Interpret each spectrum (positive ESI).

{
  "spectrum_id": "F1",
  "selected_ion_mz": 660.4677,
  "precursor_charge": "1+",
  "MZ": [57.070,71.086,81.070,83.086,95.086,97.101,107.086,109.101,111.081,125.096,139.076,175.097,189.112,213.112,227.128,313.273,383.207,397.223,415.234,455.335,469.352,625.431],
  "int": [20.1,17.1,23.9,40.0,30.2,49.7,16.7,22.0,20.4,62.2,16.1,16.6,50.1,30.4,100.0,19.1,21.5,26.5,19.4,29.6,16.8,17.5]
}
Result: C35H66NO10+; most likely C35H62O10 as [M+NH4]+. No structure assigned. Confidence 0.95. RT = 5.8 min.
Peak assignments: m/z 625.431 C35H61O9+ loss of H2O + NH3; m/z 469.352 C27H49O6+; m/z 455.335 C26H47O6+; m/z 415.234 C21H35O8+; m/z 313.273 C19H37O3+; m/z 227.128 C12H19O4+; m/z 213.112 C11H17O4+; m/z 189.112 C9H17O4+; m/z 175.097 C8H15O4+; m/z 139.076 C8H11O2+; m/z 111.081 C7H11O+; m/z 109.101 C8H13+; m/z 107.086 C8H11+; m/z 97.101 C7H13+; m/z 95.086 C7H11+; m/z 83.086 C6H11+; m/z 81.070 C6H9+; m/z 71.086 C5H11+; m/z 57.070 C4H9+

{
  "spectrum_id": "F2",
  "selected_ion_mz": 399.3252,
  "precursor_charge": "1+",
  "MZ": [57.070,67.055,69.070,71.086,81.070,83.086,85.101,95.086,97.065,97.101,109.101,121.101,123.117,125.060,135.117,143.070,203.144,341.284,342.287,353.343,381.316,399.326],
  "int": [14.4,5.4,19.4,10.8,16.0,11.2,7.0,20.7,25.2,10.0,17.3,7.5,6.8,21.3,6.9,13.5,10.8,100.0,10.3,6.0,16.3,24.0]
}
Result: The ion is C27H43O2+. Confidence 1.00. RT = 5.8 min.
Peak assignments: m/z 399.326 C27H43O2+ (precursor); m/z 381.316 C27H41O+ loss of H2O; m/z 341.284 C24H37O+ loss of C3H6O; m/z 203.144 C14H19O+; m/z 135.117 C10H15+; m/z 125.060 C7H9O2+; m/z 123.117 C9H15+; m/z 109.101 C8H13+; m/z 97.101 C7H13+; m/z 97.065 C6H9O+; m/z 95.086 C7H11+; m/z 85.101 C6H13+; m/z 83.086 C6H11+; m/z 81.070 C6H9+; m/z 71.086 C5H11+; m/z 69.070 C5H9+; m/z 67.055 C5H7+; m/z 57.070 C4H9+

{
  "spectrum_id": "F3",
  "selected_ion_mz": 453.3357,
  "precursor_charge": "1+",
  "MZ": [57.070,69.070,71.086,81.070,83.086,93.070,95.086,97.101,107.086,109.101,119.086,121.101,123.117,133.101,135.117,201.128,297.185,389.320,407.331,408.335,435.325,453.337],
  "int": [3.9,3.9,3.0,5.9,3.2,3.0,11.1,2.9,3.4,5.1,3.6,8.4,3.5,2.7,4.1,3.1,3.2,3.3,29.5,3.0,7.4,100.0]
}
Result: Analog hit: Ursolic acid | CC1CCC2(C(=O)O)CCC3(C)C(=CCC4C5(C)CCC(O)C(C)(C)C5CCC43C)C2C1C | [M+H]+ | delta -4.0313 | -H4. So [M+H]+ of C30H44O3. The link is tentative. RT = 5.8 min.
Peak assignments: m/z 453.337 C30H45O3+ (precursor); m/z 435.325 C30H43O2+ loss of H2O; m/z 407.331 C29H43O+ loss of CH2O2; m/z 389.320 C29H41+ loss of CH2O2 + H2O; m/z 135.117 C10H15+; m/z 123.117 C9H15+; m/z 119.086 C9H11+; m/z 109.101 C8H13+; m/z 107.086 C8H11+; m/z 97.101 C7H13+; m/z 95.086 C7H11+; m/z 93.070 C7H9+; m/z 83.086 C6H11+; m/z 81.070 C6H9+; m/z 69.070 C5H9+; m/z 57.070 C4H9+

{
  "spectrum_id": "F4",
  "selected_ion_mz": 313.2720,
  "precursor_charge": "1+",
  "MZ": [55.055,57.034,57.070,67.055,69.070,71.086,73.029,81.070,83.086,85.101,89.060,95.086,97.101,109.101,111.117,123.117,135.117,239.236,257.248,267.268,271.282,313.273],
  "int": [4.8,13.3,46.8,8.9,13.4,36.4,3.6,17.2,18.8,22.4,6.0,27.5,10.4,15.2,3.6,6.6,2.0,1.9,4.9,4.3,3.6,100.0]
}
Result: The ion is C19H37O3+. Likely class: Glycerolipids. Confidence 1.00. RT = 5.8 min.
Peak assignments: m/z 313.273 C19H37O3+ (precursor); m/z 267.268 C18H35O+ loss of CH2O2; m/z 257.248 C16H33O2+ loss of C3H4O; m/z 135.117 C10H15+; m/z 123.117 C9H15+; m/z 111.117 C8H15+; m/z 109.101 C8H13+; m/z 97.101 C7H13+; m/z 95.086 C7H11+; m/z 85.101 C6H13+; m/z 83.086 C6H11+; m/z 81.070 C6H9+; m/z 73.029 C3H5O2+; m/z 71.086 C5H11+; m/z 69.070 C5H9+; m/z 67.055 C5H7+; m/z 57.070 C4H9+; m/z 57.034 C3H5O+; m/z 55.055 C4H7+

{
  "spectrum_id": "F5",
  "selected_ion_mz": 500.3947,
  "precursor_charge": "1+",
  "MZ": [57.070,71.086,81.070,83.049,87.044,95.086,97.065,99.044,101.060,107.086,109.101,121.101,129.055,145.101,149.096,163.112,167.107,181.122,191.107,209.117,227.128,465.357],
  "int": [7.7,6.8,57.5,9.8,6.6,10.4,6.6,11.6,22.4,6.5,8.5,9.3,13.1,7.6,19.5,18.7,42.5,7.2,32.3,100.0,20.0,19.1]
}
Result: The ion is C28H54NO6+. Confidence 1.00. RT = 5.8 min.
Peak assignments: m/z 465.357 C28H49O5+ loss of H2O + NH3; m/z 227.128 C12H19O4+; m/z 209.117 C12H17O3+; m/z 191.107 C12H15O2+; m/z 181.122 C11H17O2+; m/z 167.107 C10H15O2+; m/z 163.112 C11H15O+; m/z 149.096 C10H13O+; m/z 145.101 C11H13+; m/z 129.055 C6H9O3+; m/z 109.101 C8H13+; m/z 107.086 C8H11+; m/z 101.060 C5H9O2+; m/z 99.044 C5H7O2+; m/z 97.065 C6H9O+; m/z 95.086 C7H11+; m/z 87.044 C4H7O2+; m/z 83.049 C5H7O+; m/z 81.070 C6H9+; m/z 71.086 C5H11+; m/z 57.070 C4H9+

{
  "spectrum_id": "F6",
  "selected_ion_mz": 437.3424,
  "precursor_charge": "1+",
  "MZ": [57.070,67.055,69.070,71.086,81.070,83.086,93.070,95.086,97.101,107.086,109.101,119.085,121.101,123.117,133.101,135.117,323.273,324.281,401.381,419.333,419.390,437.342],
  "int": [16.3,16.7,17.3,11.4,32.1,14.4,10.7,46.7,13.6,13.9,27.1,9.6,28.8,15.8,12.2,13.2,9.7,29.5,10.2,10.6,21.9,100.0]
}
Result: The ion is C30H45O2+. Confidence 0.95. RT = 5.9 min.
Peak assignments: m/z 437.342 C30H45O2+ (precursor); m/z 419.333 C30H43O+ loss of H2O; m/z 324.281 C24H36+•; m/z 323.273 C24H35+; m/z 135.117 C10H15+; m/z 123.117 C9H15+; m/z 119.085 C9H11+; m/z 109.101 C8H13+; m/z 107.086 C8H11+; m/z 97.101 C7H13+; m/z 95.086 C7H11+; m/z 93.070 C7H9+; m/z 83.086 C6H11+; m/z 81.070 C6H9+; m/z 71.086 C5H11+; m/z 69.070 C5H9+; m/z 67.055 C5H7+; m/z 57.070 C4H9+

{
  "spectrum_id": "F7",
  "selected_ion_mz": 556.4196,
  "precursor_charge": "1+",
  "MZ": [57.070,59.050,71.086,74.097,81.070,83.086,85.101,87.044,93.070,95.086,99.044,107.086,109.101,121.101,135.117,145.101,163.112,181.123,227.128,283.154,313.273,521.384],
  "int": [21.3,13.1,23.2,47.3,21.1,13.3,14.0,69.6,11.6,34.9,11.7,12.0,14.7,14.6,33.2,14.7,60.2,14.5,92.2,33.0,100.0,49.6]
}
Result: The ion is C31H58NO7+. Likely class: Glycerolipids. Confidence 0.99. RT = 5.9 min.
Peak assignments: m/z 521.384 C31H53O6+ loss of H2O + NH3; m/z 313.273 C19H37O3+; m/z 283.154 C15H23O5+; m/z 227.128 C12H19O4+; m/z 181.123 C11H17O2+; m/z 163.112 C11H15O+; m/z 145.101 C11H13+; m/z 135.117 C10H15+; m/z 109.101 C8H13+; m/z 107.086 C8H11+; m/z 99.044 C5H7O2+; m/z 95.086 C7H11+; m/z 93.070 C7H9+; m/z 87.044 C4H7O2+; m/z 85.101 C6H13+; m/z 83.086 C6H11+; m/z 81.070 C6H9+; m/z 71.086 C5H11+; m/z 59.050 C3H7O+; m/z 57.070 C4H9+

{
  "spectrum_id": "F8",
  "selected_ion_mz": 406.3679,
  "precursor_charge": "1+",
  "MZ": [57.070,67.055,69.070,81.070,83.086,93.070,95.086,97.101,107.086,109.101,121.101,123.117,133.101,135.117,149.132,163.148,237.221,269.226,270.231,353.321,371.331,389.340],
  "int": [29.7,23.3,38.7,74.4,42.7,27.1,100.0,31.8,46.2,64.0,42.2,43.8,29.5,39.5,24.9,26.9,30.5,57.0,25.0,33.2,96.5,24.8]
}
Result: C26H48NO2+; most likely C26H44O2 as [M+NH4]+. No structure assigned. Confidence 0.94. RT = 5.9 min.
Peak assignments: m/z 389.340 C26H45O2+ loss of NH3; m/z 371.331 C26H43O+ loss of H2O + NH3; m/z 353.321 C26H41+ loss of 2 H2O + NH3; m/z 237.221 C16H29O+; m/z 163.148 C12H19+; m/z 149.132 C11H17+; m/z 135.117 C10H15+; m/z 123.117 C9H15+; m/z 109.101 C8H13+; m/z 107.086 C8H11+; m/z 97.101 C7H13+; m/z 95.086 C7H11+; m/z 93.070 C7H9+; m/z 83.086 C6H11+; m/z 81.070 C6H9+; m/z 69.070 C5H9+; m/z 67.055 C5H7+; m/z 57.070 C4H9+

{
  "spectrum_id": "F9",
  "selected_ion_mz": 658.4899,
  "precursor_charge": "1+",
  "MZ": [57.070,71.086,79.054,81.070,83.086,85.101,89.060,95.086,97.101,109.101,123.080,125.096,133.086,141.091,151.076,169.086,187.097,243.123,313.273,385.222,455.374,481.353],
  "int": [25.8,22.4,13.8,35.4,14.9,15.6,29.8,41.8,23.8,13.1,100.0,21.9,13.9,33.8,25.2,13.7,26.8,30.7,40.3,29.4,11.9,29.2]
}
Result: C36H68NO9+; most likely C36H64O9 as [M+NH4]+. No structure assigned. Confidence 0.97. RT = 5.9 min.
Peak assignments: m/z 481.353 C28H49O6+; m/z 455.374 C27H51O5+; m/z 385.222 C20H33O7+; m/z 313.273 C19H37O3+; m/z 243.123 C12H19O5+; m/z 187.097 C9H15O4+; m/z 169.086 C9H13O3+; m/z 151.076 C9H11O2+; m/z 141.091 C8H13O2+; m/z 109.101 C8H13+; m/z 97.101 C7H13+; m/z 95.086 C7H11+; m/z 85.101 C6H13+; m/z 83.086 C6H11+; m/z 81.070 C6H9+; m/z 79.054 C6H7+; m/z 71.086 C5H11+; m/z 57.070 C4H9+

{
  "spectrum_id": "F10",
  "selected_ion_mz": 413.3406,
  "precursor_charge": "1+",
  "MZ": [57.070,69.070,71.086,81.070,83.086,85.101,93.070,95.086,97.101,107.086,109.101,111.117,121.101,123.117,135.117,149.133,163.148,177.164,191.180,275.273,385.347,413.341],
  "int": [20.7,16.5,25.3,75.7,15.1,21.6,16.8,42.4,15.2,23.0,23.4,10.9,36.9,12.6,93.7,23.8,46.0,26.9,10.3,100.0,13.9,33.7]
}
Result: The ion is C28H45O2+. Confidence 0.96. RT = 5.9 min.
Peak assignments: m/z 413.341 C28H45O2+ (precursor); m/z 385.347 C27H45O+ loss of CO; m/z 275.273 C20H35+; m/z 191.180 C14H23+; m/z 177.164 C13H21+; m/z 163.148 C12H19+; m/z 149.133 C11H17+; m/z 135.117 C10H15+; m/z 123.117 C9H15+; m/z 111.117 C8H15+; m/z 109.101 C8H13+; m/z 107.086 C8H11+; m/z 97.101 C7H13+; m/z 95.086 C7H11+; m/z 93.070 C7H9+; m/z 85.101 C6H13+; m/z 83.086 C6H11+; m/z 81.070 C6H9+; m/z 71.086 C5H11+; m/z 69.070 C5H9+; m/z 57.070 C4H9+

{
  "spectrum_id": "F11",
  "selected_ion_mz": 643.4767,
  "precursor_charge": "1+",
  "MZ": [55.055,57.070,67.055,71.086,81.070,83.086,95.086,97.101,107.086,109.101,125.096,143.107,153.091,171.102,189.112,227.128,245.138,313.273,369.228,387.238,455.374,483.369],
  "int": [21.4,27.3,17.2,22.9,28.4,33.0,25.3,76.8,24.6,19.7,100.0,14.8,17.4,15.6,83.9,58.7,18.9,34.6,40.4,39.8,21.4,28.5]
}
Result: C36H67O9+; most likely C36H66O9 as [M+H]+. No structure assigned. Confidence 0.99. RT = 6.0 min.
Peak assignments: m/z 483.369 C28H51O6+; m/z 455.374 C27H51O5+; m/z 387.238 C20H35O7+; m/z 369.228 C20H33O6+; m/z 313.273 C19H37O3+; m/z 245.138 C12H21O5+; m/z 227.128 C12H19O4+; m/z 189.112 C9H17O4+; m/z 171.102 C9H15O3+; m/z 153.091 C9H13O2+; m/z 143.107 C8H15O2+; m/z 109.101 C8H13+; m/z 107.086 C8H11+; m/z 97.101 C7H13+; m/z 95.086 C7H11+; m/z 83.086 C6H11+; m/z 81.070 C6H9+; m/z 71.086 C5H11+; m/z 67.055 C5H7+; m/z 57.070 C4H9+; m/z 55.055 C4H7+

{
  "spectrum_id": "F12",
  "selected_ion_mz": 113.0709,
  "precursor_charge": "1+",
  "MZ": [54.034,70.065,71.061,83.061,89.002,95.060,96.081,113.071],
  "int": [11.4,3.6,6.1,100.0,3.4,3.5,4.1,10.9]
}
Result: The ion is C5H9N2O+. Confidence 1.00. RT = 6.0 min.
Candidates for C5H8N2O [M+H]+, with the chance of each: 2H-pyrimidin-1-ylmethanol, OCN1C=CC=NC1: 0.24; N#CCCN1COC1 (in silico): 0.03; something else: 0.73
Peak assignments: m/z 113.071 C5H9N2O+ (precursor); m/z 83.061 C4H7N2+ loss of CH2O; m/z 71.061 C3H7N2+ loss of C2H2O; m/z 54.034 C3H4N+ loss of C2H5NO

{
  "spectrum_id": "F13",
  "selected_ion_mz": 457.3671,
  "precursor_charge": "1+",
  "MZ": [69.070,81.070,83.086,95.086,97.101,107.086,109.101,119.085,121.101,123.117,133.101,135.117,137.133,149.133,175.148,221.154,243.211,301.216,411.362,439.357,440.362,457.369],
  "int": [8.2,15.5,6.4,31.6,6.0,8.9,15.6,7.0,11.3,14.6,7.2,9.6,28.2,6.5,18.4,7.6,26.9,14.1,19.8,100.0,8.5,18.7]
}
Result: C30H49O3+; most likely C30H48O3 as [M+H]+. No structure assigned. Confidence 0.97. RT = 6.0 min.
Peak assignments: m/z 457.369 C30H49O3+ (precursor); m/z 439.357 C30H47O2+ loss of H2O; m/z 411.362 C29H47O+ loss of CH2O2; m/z 301.216 C20H29O2+; m/z 243.211 C18H27+; m/z 221.154 C14H21O2+; m/z 175.148 C13H19+; m/z 149.133 C11H17+; m/z 137.133 C10H17+; m/z 135.117 C10H15+; m/z 123.117 C9H15+; m/z 119.085 C9H11+; m/z 109.101 C8H13+; m/z 107.086 C8H11+; m/z 97.101 C7H13+; m/z 95.086 C7H11+; m/z 83.086 C6H11+; m/z 81.070 C6H9+; m/z 69.070 C5H9+

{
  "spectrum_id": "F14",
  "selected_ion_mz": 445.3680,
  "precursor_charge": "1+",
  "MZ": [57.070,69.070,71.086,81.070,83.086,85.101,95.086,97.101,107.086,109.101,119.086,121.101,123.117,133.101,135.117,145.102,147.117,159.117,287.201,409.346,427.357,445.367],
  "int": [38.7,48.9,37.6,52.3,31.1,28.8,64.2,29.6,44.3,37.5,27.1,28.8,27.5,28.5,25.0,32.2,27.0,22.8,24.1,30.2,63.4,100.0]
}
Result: Level 3: related to the [M+H-H2O]+ ion of cholestan-6-oxo-3,5-diol (LMST01010126), CC(C)CCCC(C)C1CCC2C3CC(=O)C4(O)CC(O)CCC4(C)C3CCC12C, with +C2H4O (+44.0262 Da). That gives C29H49O3+. The formula is firmer than the structure. RT = 6.0 min.
Peak assignments: m/z 445.367 C29H49O3+ (precursor); m/z 427.357 C29H47O2+ loss of H2O; m/z 409.346 C29H45O+ loss of 2 H2O; m/z 159.117 C12H15+; m/z 147.117 C11H15+; m/z 145.102 C11H13+; m/z 135.117 C10H15+; m/z 123.117 C9H15+; m/z 119.086 C9H11+; m/z 109.101 C8H13+; m/z 107.086 C8H11+; m/z 97.101 C7H13+; m/z 95.086 C7H11+; m/z 83.086 C6H11+; m/z 81.070 C6H9+; m/z 71.086 C5H11+; m/z 69.070 C5H9+; m/z 57.070 C4H9+

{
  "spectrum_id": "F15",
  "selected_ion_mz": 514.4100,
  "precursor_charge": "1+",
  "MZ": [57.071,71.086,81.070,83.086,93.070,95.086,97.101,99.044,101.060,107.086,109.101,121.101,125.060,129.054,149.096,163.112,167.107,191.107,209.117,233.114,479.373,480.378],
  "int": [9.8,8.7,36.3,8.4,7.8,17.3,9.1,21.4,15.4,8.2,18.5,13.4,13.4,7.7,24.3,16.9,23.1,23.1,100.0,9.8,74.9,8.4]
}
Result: C29H56NO6+; most likely C29H52O6 as [M+NH4]+. No structure assigned. Confidence 0.99. RT = 6.0 min.
Peak assignments: m/z 479.373 C29H51O5+ loss of H2O + NH3; m/z 209.117 C12H17O3+; m/z 191.107 C12H15O2+; m/z 167.107 C10H15O2+; m/z 163.112 C11H15O+; m/z 149.096 C10H13O+; m/z 129.054 C6H9O3+; m/z 125.060 C7H9O2+; m/z 109.101 C8H13+; m/z 107.086 C8H11+; m/z 101.060 C5H9O2+; m/z 99.044 C5H7O2+; m/z 97.101 C7H13+; m/z 95.086 C7H11+; m/z 93.070 C7H9+; m/z 83.086 C6H11+; m/z 81.070 C6H9+; m/z 71.086 C5H11+; m/z 57.071 C4H9+

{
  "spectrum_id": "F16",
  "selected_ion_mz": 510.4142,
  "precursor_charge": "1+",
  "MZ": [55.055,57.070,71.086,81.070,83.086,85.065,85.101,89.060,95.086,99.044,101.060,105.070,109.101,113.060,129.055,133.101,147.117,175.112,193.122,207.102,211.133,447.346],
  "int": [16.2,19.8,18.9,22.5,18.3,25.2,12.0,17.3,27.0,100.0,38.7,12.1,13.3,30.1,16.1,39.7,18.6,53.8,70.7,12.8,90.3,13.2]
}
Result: C30H56NO5+; most likely C30H52O5 as [M+NH4]+. No structure assigned. Confidence 0.91. RT = 6.0 min.
Peak assignments: m/z 447.346 C28H47O4+ loss of C2H9NO; m/z 211.133 C12H19O3+; m/z 207.102 C12H15O3+; m/z 193.122 C12H17O2+; m/z 175.112 C12H15O+; m/z 147.117 C11H15+; m/z 129.055 C6H9O3+; m/z 113.060 C6H9O2+; m/z 109.101 C8H13+; m/z 105.070 C8H9+; m/z 101.060 C5H9O2+; m/z 99.044 C5H7O2+; m/z 95.086 C7H11+; m/z 85.101 C6H13+; m/z 85.065 C5H9O+; m/z 83.086 C6H11+; m/z 81.070 C6H9+; m/z 71.086 C5H11+; m/z 57.070 C4H9+; m/z 55.055 C4H7+

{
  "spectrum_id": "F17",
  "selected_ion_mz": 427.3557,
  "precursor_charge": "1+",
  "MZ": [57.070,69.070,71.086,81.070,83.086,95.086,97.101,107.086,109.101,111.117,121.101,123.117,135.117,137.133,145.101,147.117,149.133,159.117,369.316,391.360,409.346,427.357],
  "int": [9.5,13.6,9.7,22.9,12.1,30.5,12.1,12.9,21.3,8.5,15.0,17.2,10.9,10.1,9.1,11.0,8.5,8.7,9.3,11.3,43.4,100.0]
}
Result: The ion is C29H47O2+. Confidence 1.00. RT = 6.0 min.
Peak assignments: m/z 427.357 C29H47O2+ (precursor); m/z 409.346 C29H45O+ loss of H2O; m/z 369.316 C26H41O+ loss of C3H6O; m/z 159.117 C12H15+; m/z 149.133 C11H17+; m/z 147.117 C11H15+; m/z 145.101 C11H13+; m/z 137.133 C10H17+; m/z 135.117 C10H15+; m/z 123.117 C9H15+; m/z 111.117 C8H15+; m/z 109.101 C8H13+; m/z 107.086 C8H11+; m/z 97.101 C7H13+; m/z 95.086 C7H11+; m/z 83.086 C6H11+; m/z 81.070 C6H9+; m/z 71.086 C5H11+; m/z 69.070 C5H9+; m/z 57.070 C4H9+

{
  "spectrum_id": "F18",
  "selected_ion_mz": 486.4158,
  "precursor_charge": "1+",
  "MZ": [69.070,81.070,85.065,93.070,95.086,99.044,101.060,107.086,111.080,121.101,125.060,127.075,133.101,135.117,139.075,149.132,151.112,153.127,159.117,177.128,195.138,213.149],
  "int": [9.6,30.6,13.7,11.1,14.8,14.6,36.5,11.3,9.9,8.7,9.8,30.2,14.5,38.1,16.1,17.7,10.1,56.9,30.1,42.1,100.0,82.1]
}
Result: C28H56NO5+; most likely C28H52O5 as [M+NH4]+. No structure assigned. Confidence 0.94. RT = 6.0 min.
Peak assignments: m/z 213.149 C12H21O3+; m/z 195.138 C12H19O2+; m/z 177.128 C12H17O+; m/z 159.117 C12H15+; m/z 153.127 C10H17O+; m/z 151.112 C10H15O+; m/z 149.132 C11H17+; m/z 139.075 C8H11O2+; m/z 135.117 C10H15+; m/z 127.075 C7H11O2+; m/z 125.060 C7H9O2+; m/z 111.080 C7H11O+; m/z 107.086 C8H11+; m/z 101.060 C5H9O2+; m/z 99.044 C5H7O2+; m/z 95.086 C7H11+; m/z 93.070 C7H9+; m/z 85.065 C5H9O+; m/z 81.070 C6H9+; m/z 69.070 C5H9+

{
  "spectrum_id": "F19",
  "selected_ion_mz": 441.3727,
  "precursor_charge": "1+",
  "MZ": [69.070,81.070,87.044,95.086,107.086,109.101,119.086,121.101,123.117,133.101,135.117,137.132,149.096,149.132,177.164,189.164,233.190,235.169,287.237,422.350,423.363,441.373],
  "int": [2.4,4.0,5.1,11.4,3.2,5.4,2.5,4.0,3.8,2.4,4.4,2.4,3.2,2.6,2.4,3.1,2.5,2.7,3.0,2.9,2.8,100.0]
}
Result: Level 3: C30H48O2 | [M+H]+ | 11-oxo-alpha-amyrin or isomer | CC1CCC2(C)CCC3(C)C(=CC(=O)C4C5(C)CCC(O)C(C)(C)C5CCC43C)C2C1C. RT = 6.1 min.
Peak assignments: m/z 441.373 C30H49O2+ (precursor); m/z 423.363 C30H47O+ loss of H2O; m/z 287.237 C20H31O+; m/z 235.169 C15H23O2+; m/z 233.190 C16H25O+; m/z 189.164 C14H21+; m/z 177.164 C13H21+; m/z 149.132 C11H17+; m/z 149.096 C10H13O+; m/z 137.132 C10H17+; m/z 135.117 C10H15+; m/z 123.117 C9H15+; m/z 119.086 C9H11+; m/z 109.101 C8H13+; m/z 107.086 C8H11+; m/z 95.086 C7H11+; m/z 81.070 C6H9+; m/z 69.070 C5H9+

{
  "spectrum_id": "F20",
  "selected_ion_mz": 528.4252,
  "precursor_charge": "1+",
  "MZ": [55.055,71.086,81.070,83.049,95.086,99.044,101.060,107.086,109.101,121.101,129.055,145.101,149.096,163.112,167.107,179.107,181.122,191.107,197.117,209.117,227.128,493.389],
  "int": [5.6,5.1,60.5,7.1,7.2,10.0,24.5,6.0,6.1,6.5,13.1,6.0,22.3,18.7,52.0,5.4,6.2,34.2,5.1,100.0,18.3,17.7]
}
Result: C30H58NO6+; most likely C30H54O6 as [M+NH4]+. No structure assigned. Confidence 0.96. RT = 6.1 min.
Peak assignments: m/z 493.389 C30H53O5+ loss of H2O + NH3; m/z 227.128 C12H19O4+; m/z 209.117 C12H17O3+; m/z 197.117 C11H17O3+; m/z 191.107 C12H15O2+; m/z 181.122 C11H17O2+; m/z 179.107 C11H15O2+; m/z 167.107 C10H15O2+; m/z 163.112 C11H15O+; m/z 149.096 C10H13O+; m/z 145.101 C11H13+; m/z 129.055 C6H9O3+; m/z 109.101 C8H13+; m/z 107.086 C8H11+; m/z 101.060 C5H9O2+; m/z 99.044 C5H7O2+; m/z 95.086 C7H11+; m/z 83.049 C5H7O+; m/z 81.070 C6H9+; m/z 71.086 C5H11+; m/z 55.055 C4H7+

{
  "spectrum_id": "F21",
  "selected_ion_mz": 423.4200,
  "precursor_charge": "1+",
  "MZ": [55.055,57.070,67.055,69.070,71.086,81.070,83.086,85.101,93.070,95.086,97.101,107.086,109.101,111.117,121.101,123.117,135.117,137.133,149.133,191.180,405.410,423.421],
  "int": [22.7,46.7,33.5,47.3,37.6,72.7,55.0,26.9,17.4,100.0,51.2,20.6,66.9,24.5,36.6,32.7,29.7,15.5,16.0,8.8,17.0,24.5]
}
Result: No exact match. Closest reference: FA 22:1 ([M+H]+ 339.3258), shifted by +84.0939 (+C6H12). Likely C28H54O2, observed as [M+H]+. Likely change: C6H12 more (longer chain). RT = 6.1 min.
Peak assignments: m/z 423.421 C28H55O2+ (precursor); m/z 405.410 C28H53O+ loss of H2O; m/z 191.180 C14H23+; m/z 149.133 C11H17+; m/z 137.133 C10H17+; m/z 135.117 C10H15+; m/z 123.117 C9H15+; m/z 111.117 C8H15+; m/z 109.101 C8H13+; m/z 107.086 C8H11+; m/z 97.101 C7H13+; m/z 95.086 C7H11+; m/z 93.070 C7H9+; m/z 85.101 C6H13+; m/z 83.086 C6H11+; m/z 81.070 C6H9+; m/z 71.086 C5H11+; m/z 69.070 C5H9+; m/z 67.055 C5H7+; m/z 57.070 C4H9+; m/z 55.055 C4H7+

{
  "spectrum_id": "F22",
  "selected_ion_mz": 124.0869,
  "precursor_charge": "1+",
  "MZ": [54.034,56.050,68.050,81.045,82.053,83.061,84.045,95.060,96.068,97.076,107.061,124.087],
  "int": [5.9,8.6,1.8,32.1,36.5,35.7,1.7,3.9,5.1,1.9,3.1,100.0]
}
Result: The ion is C6H10N3+. Confidence 1.00. RT = 6.1 min.
Peak assignments: m/z 124.087 C6H10N3+ (precursor); m/z 107.061 C6H7N2+ loss of NH3; m/z 97.076 C5H9N2+ loss of HCN; m/z 95.060 C5H7N2+ loss of CH3N; m/z 83.061 C4H7N2+ loss of C2H3N; m/z 81.045 C4H5N2+ loss of C2H5N; m/z 68.050 C4H6N+ loss of C2H4N2; m/z 56.050 C3H6N+ loss of C3H4N2; m/z 54.034 C3H4N+ loss of C3H6N2

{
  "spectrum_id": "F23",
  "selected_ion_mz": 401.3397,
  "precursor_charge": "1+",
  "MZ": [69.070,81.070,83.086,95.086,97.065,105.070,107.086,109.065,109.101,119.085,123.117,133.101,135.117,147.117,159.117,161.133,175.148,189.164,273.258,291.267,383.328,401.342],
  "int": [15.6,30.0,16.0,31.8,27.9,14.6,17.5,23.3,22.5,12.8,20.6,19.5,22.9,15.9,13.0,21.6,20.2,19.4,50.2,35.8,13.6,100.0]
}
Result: The ion is C27H45O2+. Confidence 0.93. RT = 6.1 min.
Peak assignments: m/z 401.342 C27H45O2+ (precursor); m/z 273.258 C20H33+; m/z 189.164 C14H21+; m/z 175.148 C13H19+; m/z 161.133 C12H17+; m/z 159.117 C12H15+; m/z 147.117 C11H15+; m/z 135.117 C10H15+; m/z 123.117 C9H15+; m/z 119.085 C9H11+; m/z 109.101 C8H13+; m/z 109.065 C7H9O+; m/z 107.086 C8H11+; m/z 105.070 C8H9+; m/z 97.065 C6H9O+; m/z 95.086 C7H11+; m/z 83.086 C6H11+; m/z 81.070 C6H9+; m/z 69.070 C5H9+

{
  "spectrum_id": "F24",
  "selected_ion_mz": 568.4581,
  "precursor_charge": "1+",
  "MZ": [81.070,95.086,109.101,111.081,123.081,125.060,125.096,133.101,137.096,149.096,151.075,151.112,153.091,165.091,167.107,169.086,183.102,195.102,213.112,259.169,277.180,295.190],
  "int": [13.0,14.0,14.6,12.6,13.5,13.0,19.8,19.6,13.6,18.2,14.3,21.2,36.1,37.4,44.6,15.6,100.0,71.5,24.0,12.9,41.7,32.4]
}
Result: C33H62NO6+; most likely C33H58O6 as [M+NH4]+. No structure assigned. Confidence 0.97. RT = 6.2 min.
Peak assignments: m/z 295.190 C17H27O4+; m/z 277.180 C17H25O3+; m/z 259.169 C17H23O2+; m/z 213.112 C11H17O4+; m/z 195.102 C11H15O3+; m/z 183.102 C10H15O3+; m/z 169.086 C9H13O3+; m/z 167.107 C10H15O2+; m/z 165.091 C10H13O2+; m/z 153.091 C9H13O2+; m/z 151.112 C10H15O+; m/z 151.075 C9H11O2+; m/z 149.096 C10H13O+; m/z 137.096 C9H13O+; m/z 125.060 C7H9O2+; m/z 111.081 C7H11O+; m/z 109.101 C8H13+; m/z 95.086 C7H11+; m/z 81.070 C6H9+

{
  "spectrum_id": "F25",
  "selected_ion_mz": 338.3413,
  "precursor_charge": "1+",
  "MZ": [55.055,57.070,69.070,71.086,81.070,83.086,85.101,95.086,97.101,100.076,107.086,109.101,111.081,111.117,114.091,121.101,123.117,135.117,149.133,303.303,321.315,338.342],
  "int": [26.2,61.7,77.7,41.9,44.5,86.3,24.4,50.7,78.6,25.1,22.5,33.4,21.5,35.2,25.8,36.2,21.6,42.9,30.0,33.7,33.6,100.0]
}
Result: The ion is C22H44NO+. Likely class: Fatty Acyls. Confidence 1.00. RT = 6.2 min.
Peak assignments: m/z 338.342 C22H44NO+ (precursor); m/z 321.315 C22H41O+ loss of NH3; m/z 149.133 C11H17+; m/z 135.117 C10H15+; m/z 123.117 C9H15+; m/z 114.091 C6H12NO+; m/z 111.117 C8H15+; m/z 111.081 C7H11O+; m/z 109.101 C8H13+; m/z 107.086 C8H11+; m/z 100.076 C5H10NO+; m/z 97.101 C7H13+; m/z 95.086 C7H11+; m/z 85.101 C6H13+; m/z 83.086 C6H11+; m/z 81.070 C6H9+; m/z 71.086 C5H11+; m/z 69.070 C5H9+; m/z 57.070 C4H9+; m/z 55.055 C4H7+

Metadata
Species: Homo sapiens
Instrument: Q Exactive
Preparation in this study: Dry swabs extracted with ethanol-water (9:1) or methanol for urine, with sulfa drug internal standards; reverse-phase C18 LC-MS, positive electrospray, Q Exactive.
Sample metadata: material: oral cavity; extract: ethanol-water (9:1); method: C18 positive ESI, Q Exactive; clinical group: healthy
Study: Amerindians UrbanizationGradient
